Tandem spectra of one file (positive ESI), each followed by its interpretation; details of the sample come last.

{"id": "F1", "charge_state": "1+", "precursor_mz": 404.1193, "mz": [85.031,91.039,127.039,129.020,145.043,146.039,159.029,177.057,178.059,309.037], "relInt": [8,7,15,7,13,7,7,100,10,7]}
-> Composition C16H22NO11+; not identified further. Another ion of the same compound would help confirm this. Confidence 0.96. RT = 1.6 min.
Fragment ions: 91.039 C3H7O3+; 127.039 C6H7O3+; 159.029 C6H7O5+

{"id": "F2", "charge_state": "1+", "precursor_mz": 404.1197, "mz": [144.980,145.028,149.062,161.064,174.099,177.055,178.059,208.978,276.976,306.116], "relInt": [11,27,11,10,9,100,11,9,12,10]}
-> Composition C16H22NO11+; not identified further. Another ion of the same compound would help confirm this. Confidence 0.96. RT = 1.7 min.
Fragment ions: 145.028 C9H5O2+; 177.055 C10H9O3+; 306.116 C12H20NO8+ (C4H2O3 lost)

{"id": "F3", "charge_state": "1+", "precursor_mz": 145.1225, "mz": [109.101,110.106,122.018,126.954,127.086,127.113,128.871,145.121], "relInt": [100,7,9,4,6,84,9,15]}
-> Likely formula C8H16O2 ([M+H]+, ion C8H17O2+). Confidence 0.97. RT = 2.0 min.
Fragment ions: 109.101 C8H13+ (2 H2O lost); 127.113 C8H15O+ (H2O lost); 145.121 C8H17O2+ precursor

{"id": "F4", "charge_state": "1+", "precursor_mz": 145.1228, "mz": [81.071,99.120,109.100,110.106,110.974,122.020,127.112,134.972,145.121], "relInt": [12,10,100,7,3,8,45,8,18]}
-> Likely formula C8H16O2 ([M+H]+, ion C8H17O2+). Confidence 0.83. RT = 2.2 min.
Fragment ions: 81.071 C6H9+ (C2H8O2 lost); 109.100 C8H13+ (2 H2O lost); 127.112 C8H15O+ (H2O lost); 145.121 C8H17O2+ precursor
Chance of each structure for C8H16O2 [M+H]+: 13% Tetrahydro-2,5-dimethyl-2H-pyranmethanol, CC1CCC(C)(CO)OC1; 87% other

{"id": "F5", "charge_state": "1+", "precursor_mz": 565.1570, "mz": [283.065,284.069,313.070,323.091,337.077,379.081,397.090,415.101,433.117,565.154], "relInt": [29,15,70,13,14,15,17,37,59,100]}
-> Likely formula C26H28O14 ([M+H]+, ion C26H29O14+). Confidence 0.99. RT = 2.3 min.
Fragment ions: 283.065 C9H15O10+; 313.070 C17H13O6+; 323.091 C19H15O5+; 337.077 C12H17O11+; 397.090 C21H17O8+ (C5H12O6 lost); 415.101 C21H19O9+ (C5H10O5 lost); 565.154 C26H29O14+ precursor
Chance of each structure for C26H28O14 [M+H]+: 7% O=c1c(-c2ccc(O)cc2)coc2c(C3OC(COC4OCC(O)C(O)C4O)C(O)C(O)C3O)c(O)cc(O)c12 (in silico); 4% O=c1c(-c2ccc(O)cc2)coc2c(C3OC(CO)C(O)C(OC4OCC(O)C(O)C4O)C3O)c(O)cc(O)c12; 89% other

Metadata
Sample origin: Citrus sinensis
Instrument: maXis 4G
Sample: extract: ethanol (100%); material: leaf
Data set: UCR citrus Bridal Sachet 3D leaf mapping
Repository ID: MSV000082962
